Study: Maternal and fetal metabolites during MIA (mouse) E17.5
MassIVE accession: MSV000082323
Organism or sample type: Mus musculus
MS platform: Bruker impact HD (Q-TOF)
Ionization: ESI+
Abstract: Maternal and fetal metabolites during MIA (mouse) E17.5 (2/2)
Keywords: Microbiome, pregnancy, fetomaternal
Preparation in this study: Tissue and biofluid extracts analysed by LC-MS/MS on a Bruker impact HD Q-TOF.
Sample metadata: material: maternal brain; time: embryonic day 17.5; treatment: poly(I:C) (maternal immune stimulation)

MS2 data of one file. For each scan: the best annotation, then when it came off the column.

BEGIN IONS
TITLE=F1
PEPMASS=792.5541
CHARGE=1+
79.0542 6 C6H7+
83.0906 5
91.0546 4 C7H7+
95.0854 6 C7H11+
101.0975 4
121.0973 5
131.0855 6 C10H11+
137.1334 5 C10H17+
164.0079 5
167.9794 7
184.0745 47
185.0828 5
186.0764 5
199.1567 4
264.2646 4
341.2982 5
354.2791 6
385.2727 8
441.2395 5 C23H38O6P+
463.2204 5
465.2390 4 C25H38O6P+
509.2018 5
605.5471 13 C39H73O4+
651.4223 5
651.5358 100 C43H71O4+
652.5400 58
653.0284 5
653.5447 25
748.4985 8
788.5872 8
788.6407 5
789.0403 5
789.6154 11
790.0685 5
790.5267 27
792.5558 79 C45H79NO8P+ precursor
END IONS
Ion formula C45H79NO8P+; adduct and structure open. Likely class: Glycerophospholipids. tR 12.7 min.

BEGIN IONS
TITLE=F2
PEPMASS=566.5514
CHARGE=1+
252.2702 11 C17H34N+
264.2699 100 C18H34N+
265.2737 18
266.2737 3
282.2789 14 C18H36NO+
284.2937 3
310.3115 2
530.5262 6 C36H68NO+ loss of 2 H2O
531.5248 3
548.5421 56 C36H70NO2+ loss of H2O
549.5453 16
550.5494 6
563.3732 3
END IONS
Fragments are those of a ceramide. Mass fits Cer 18:1;O2/18:0, C36H71NO3, as [M+H]+. tR 13.1 min.

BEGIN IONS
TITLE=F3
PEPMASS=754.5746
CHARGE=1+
99.0781 3
99.1197 3
111.1185 4
121.0996 3
124.9975 5
137.1332 3
139.1534 3
146.9814 6
184.0747 100 C12H10NO+
203.1771 3
307.3102 3
312.3270 3
330.2833 4
361.2708 11
362.2710 4 C22H36NO3+
365.2993 4
367.3196 10 C23H43O3+
390.2765 8
392.2945 6
441.2389 3
488.3213 4
512.3221 3
588.5505 3
611.5513 4 C38H76O3P+
612.5419 4
613.5523 30 C41H73O3+
614.5560 9
615.5726 7 C41H75O3+
694.5345 6
697.4822 7
709.5052 3
750.5389 6
750.5862 3
751.5497 6
752.5587 16
754.5718 36 C43H81NO7P+ precursor
END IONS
Ion formula C43H81NO7P+; adduct and structure open. Likely class: Glycerophospholipids. tR 10.6 min.

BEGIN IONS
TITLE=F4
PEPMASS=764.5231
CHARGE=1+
117.0702 2
124.9997 3
131.0858 2
184.0743 100 C5H15NO4P+
185.0770 10
239.2401 2
313.2758 3
354.2790 2
478.3349 3
577.5203 10 C37H69O4+
578.5187 3
623.5040 51 C41H67O4+
624.5076 24
625.5099 4
760.5846 6
760.6463 2
761.5912 11
762.5369 4
762.6016 23
764.5247 33 C43H75NO8P+ precursor
END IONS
Ion formula C43H75NO8P+; adduct and structure open. Likely class: Glycerophospholipids. tR 10.7 min.

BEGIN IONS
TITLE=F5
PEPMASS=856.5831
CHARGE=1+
86.0964 4 C5H12N+
117.0920 1
119.0852 2 C9H11+
131.0356 1
146.9823 10 C2H5NaO4P+
159.1126 1
164.9932 1
184.0744 20
208.0003 6
313.2729 1 C19H37O3+
439.4857 1
469.2680 1
513.2330 1
514.2468 1
599.5062 7 C39H67O4+
600.5103 3
651.5408 5
652.5449 2
670.4908 1
671.5168 1
672.4904 1
673.3394 1
673.4190 1
673.5183 17
674.5150 8
675.5201 2
676.5441 1
797.2946 1
797.5121 20 C45H75NaO8P+ loss of C3H9N
798.5129 9
799.5119 1
852.5550 2
853.5608 2
853.6292 1
854.5699 1
856.5829 100 C48H84NNaO8P+ precursor
END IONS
Ion formula C48H84NNaO8P+; adduct and structure open. Likely class: Glycerophospholipids. tR 10.5 min.

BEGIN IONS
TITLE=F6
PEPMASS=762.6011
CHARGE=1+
125.0007 3
184.0742 100 C5H15NO4P+
185.0778 8
759.6334 3
760.5831 13
762.6011 20 C42H85NO8P+ precursor
END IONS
Lipid: PC 34:0 (C42H84NO8P, [M+H]+). tR 10.3 min.

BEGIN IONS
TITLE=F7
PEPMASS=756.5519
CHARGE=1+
124.9981 4
146.9819 4
184.0743 100 C5H15NO4P+
185.0781 3
753.5494 7
754.5566 3
756.5487 13 C42H79NO8P+ precursor
END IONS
Likely formula C42H78NO8P ([M+H]+, ion C42H79NO8P+). tR 12.6 min.

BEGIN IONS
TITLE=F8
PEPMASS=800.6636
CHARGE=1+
161.0368 2
164.0075 4
184.0762 29 C12H10NO+
252.2706 24
253.2765 4
264.2705 100 C18H34N+
265.2752 13
282.2813 17
283.2859 6
338.3411 3
446.2745 2
553.1760 3
574.5918 3
590.5932 5
591.5974 5
602.5881 24 C40H76NO2+
603.5879 6 C44H75+
604.6091 3
615.0287 2
620.6033 26
621.6006 7 C44H77O+
622.6108 3
638.6105 5 C40H80NO4+
639.6052 4
723.5576 3
745.2173 3
759.5286 7
760.5460 2
782.5141 2
782.5592 6
782.6528 56 C46H88NO8+ loss of H2O
783.6544 17
784.6171 5
784.6549 7
785.6432 2
798.5438 4
END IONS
Likely formula C46H89NO9 ([M+H]+, ion C46H90NO9+). tR 13.3 min.

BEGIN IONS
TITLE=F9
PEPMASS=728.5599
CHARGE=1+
125.0004 4
184.0747 100
185.0771 4
262.2553 3
292.3004 3
337.2728 2
339.2914 35
340.2945 9
365.3085 4
390.2803 11 C27H36NO+
392.2967 3
462.3037 3
587.5392 7 C39H71O3+
588.5436 3
589.5518 3
725.5551 4
726.5698 4
728.5602 25 C41H79NO7P+ precursor
END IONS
Ion formula C41H79NO7P+; adduct and structure open. Likely class: Glycerophospholipids. tR 10.7 min.

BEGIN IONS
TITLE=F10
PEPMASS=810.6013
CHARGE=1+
125.0004 6 C2H6O4P+
146.9812 5
184.0742 100 C5H15NO4P+
185.0765 6
264.2708 5
605.5531 2
627.5322 8 C41H71O4+
628.5367 3
751.5198 4
808.5782 3
810.6013 47 C46H85NO8P+ precursor
END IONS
Likely formula C46H84NO8P ([M+H]+, ion C46H85NO8P+). Likely class: Glycerophospholipids. tR 10.5 min.

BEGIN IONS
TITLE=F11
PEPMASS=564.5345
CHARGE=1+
250.2522 10 C17H32N+
251.2567 2
262.2541 100 C18H32N+
263.2560 16
264.2709 2
280.2621 13 C18H34NO+
281.2654 6
528.5126 8 C36H66NO+ loss of 2 H2O
546.5246 66 C36H68NO2+ loss of H2O
547.5257 23
548.5381 5
561.3269 15
562.3261 5
562.3575 2
END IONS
Likely formula C36H69NO3 ([M+H]+, ion C36H70NO3+). Likely class: Sphingolipids. tR 12.2 min.

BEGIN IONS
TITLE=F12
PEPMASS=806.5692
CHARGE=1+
125.0003 4
146.9839 4
184.0749 100 C12H10NO+
185.0749 5
385.2762 3
806.5679 13 C46H81NO8P+ precursor
END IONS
Likely formula C46H80NO8P ([M+H]+, ion C46H81NO8P+). Likely class: Glycerophospholipids. tR 11.9 min.

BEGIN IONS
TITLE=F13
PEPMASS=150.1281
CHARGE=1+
80.9458 5
82.0654 5 C5H8N+ loss of C5H8
92.8997 6
135.1050 11 C9H13N+•
150.1281 100 C10H16N+ precursor
END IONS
Ion formula C10H16N+; adduct and structure open. tR 12.9 min.

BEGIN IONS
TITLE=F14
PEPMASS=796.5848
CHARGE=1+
87.0435 19 C4H7O2+
108.0854 3
117.0909 9 C6H13O2+
119.0853 4
124.9989 4 C2H6O4P+
133.1023 5 C10H13+
145.0933 4
161.1337 6 C12H17+
184.0746 61
185.0816 3
203.1304 4
267.2681 5 C18H35O+
310.3126 5 C20H40NO+
311.3139 3
341.3125 5
358.3091 6 C24H40NO+
359.3173 4
478.3242 3
651.5305 4
652.5416 8 C39H75NO4P+
655.5679 100 C43H75O4+
656.4994 5 C37H71NO6P+
656.5692 58 C39H79NO4P+
657.5691 13
734.5695 4
737.5020 4
747.4854 3
756.5564 3
783.5637 3
792.5613 4
793.5005 11
793.5493 12
794.5074 5
794.5744 5
794.6967 4
796.5873 82 C45H83NO8P+ precursor
END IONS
Ion formula C45H83NO8P+; adduct and structure open. Likely class: Glycerophospholipids. tR 10.8 min.

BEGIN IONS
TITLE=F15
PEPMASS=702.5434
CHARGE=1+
95.0872 3
97.0639 4
111.0384 3
111.1137 3
121.1032 9
123.1174 2
135.1167 3
149.1381 2
184.0744 52
185.0789 4
219.2162 2
252.2675 2
261.2560 3
264.2692 7 C18H34N+
265.2571 8
266.2840 5 C18H36N+
279.2639 5
294.2849 2
308.3022 2
311.2557 9
313.2767 24 C22H35N+•
314.2795 10
339.2902 100 C21H39O3+
340.2397 2
340.2939 13
364.2618 30
365.2658 5
366.2685 2
390.2780 10 C20H41NO4P+
393.2872 3
462.3024 5
561.5269 23 C37H69O3+
562.5247 10
683.5667 3
699.4578 4
702.5433 71 C39H77NO7P+ precursor
END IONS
Ion formula C39H77NO7P+; adduct and structure open. Likely class: Glycerophospholipids. tR 10.4 min.

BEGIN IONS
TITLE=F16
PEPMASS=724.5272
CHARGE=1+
93.0683 4
95.0845 4 C7H11+
97.0637 5 C6H9O+
121.1048 3
129.0582 3
131.0869 3
133.1013 4 C10H13+
145.1008 3
147.1169 3 C11H15+
157.1013 3
184.0749 45 C12H10NO+
185.0786 3
189.1628 2
203.1848 10
266.2871 9
267.2897 3
269.2299 3
271.2439 3
279.2668 8 C19H35O+
280.2712 3
284.2917 4
287.2444 3
330.2737 3
339.2930 3
361.2744 75 C23H37O3+
362.2780 24
363.2756 3
364.2623 40
365.2627 4
438.2932 4
484.2810 10 C25H43NO6P+
485.2816 3
583.5066 19 C39H67O3+
584.5168 13 C35H71NO3P+
721.5955 7
724.5276 100 C41H75NO7P+ precursor
END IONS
Ion formula C41H75NO7P+; adduct and structure open. Likely class: Glycerophospholipids. tR 11.7 min.

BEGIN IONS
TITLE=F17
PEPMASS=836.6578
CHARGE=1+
167.9848 3
170.9961 2
184.0745 23
185.0774 4
185.9885 2
283.0219 1
293.7000 2
392.8658 2
484.3130 2
487.2249 2
552.2532 2
577.5051 2
599.4783 2 C35H68O5P+
605.4253 2
649.5031 3
650.5113 5 C35H73NO7P+
651.5350 2
667.5182 5
668.5353 4 C39H75NO5P+
669.5427 2
674.6060 2 C43H80NO4+
723.4883 3
756.4496 2
756.9990 2
764.9490 2
773.5079 3
782.5780 6
820.1166 2
832.5881 7
833.3503 2
833.5910 8
833.6574 2
834.5158 4
834.5923 4
834.6722 2
836.6569 100 C49H91NO7P+ precursor
END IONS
Precursor ion composition C49H91NO7P+; no structure assigned. tR 13.9 min.

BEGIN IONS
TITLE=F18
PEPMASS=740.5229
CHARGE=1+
86.0957 2
125.0005 7 C2H6O4P+
184.0748 100 C12H10NO+
185.0771 32
186.0800 18
187.0836 3
313.2764 6
599.5032 23 C39H67O4+
600.5122 8 C35H71NO4P+
736.5767 29
737.5808 25
738.5916 2
740.5247 8 C41H75NO8P+ precursor
END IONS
Ion formula C41H75NO8P+; adduct and structure open. Likely class: Glycerophospholipids. tR 11.1 min.

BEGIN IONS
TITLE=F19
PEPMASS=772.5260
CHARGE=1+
87.0418 5
125.0001 7
146.9831 11 C4H4O4P+
164.0104 11
184.0307 6
184.0740 100
184.1739 6
203.1197 5
240.2435 6
264.2722 7
292.3016 6 C20H38N+
322.2910 5
386.0406 6
455.1717 6
479.3027 6
504.3522 7
563.5326 5
631.4913 11
635.5508 11 C40H76O3P+
723.4968 13
729.4835 14 C41H71NaO7P+ loss of C2H5N
729.5489 5
730.5005 5
756.5504 36
757.5495 23
759.6902 6
760.5797 39
761.5876 15
768.4965 10
768.5734 7
769.5352 11
769.5854 15
770.5205 10
770.6174 8
770.6861 7
772.5258 61 C43H76NNaO7P+ precursor
END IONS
Ion formula C43H76NNaO7P+; adduct and structure open. Likely class: Glycerophospholipids. Another ion of the same compound would help confirm this. tR 11.9 min.

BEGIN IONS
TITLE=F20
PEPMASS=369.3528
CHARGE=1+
83.0812 4
93.0709 5 C7H9+
95.0829 10
109.1013 32 C8H13+
119.0838 12
121.9783 6
123.1195 8
124.1166 4
125.1357 7
133.1049 6
135.1161 9 C10H15+
145.1012 7 C11H13+
147.1169 30 C11H15+
149.1335 12 C11H17+
150.1455 6
161.1324 23 C12H17+
173.1391 7
175.1502 19
187.1369 5
193.1954 6 C14H25+
201.1662 9
203.1477 5
203.1796 14 C15H23+
205.1952 5 C15H25+
215.1815 9
217.1956 9 C16H25+
220.2196 5
229.1939 5 C17H25+
243.2143 12
255.2102 5 C19H27+
257.2256 13 C19H29+
259.2438 6 C19H31+
273.2628 6
327.2813 8
336.0041 5
369.3535 100 C27H45+ precursor
END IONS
Ion formula C27H45+; adduct and structure open. Likely class: Steroids and steroid derivatives. tR 11.4 min.
Possible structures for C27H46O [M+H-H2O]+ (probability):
Cholesterol, CC(C)CCCC(C)C1CCC2C3CC=C4CC(O)CCC4(C)C3CCC12C, p=7%
CC(C)CCCC(C)C1CCC2C3CC(O)C4=CCCCC4(C)C3CCC12C, p=4%
not listed, p=89%
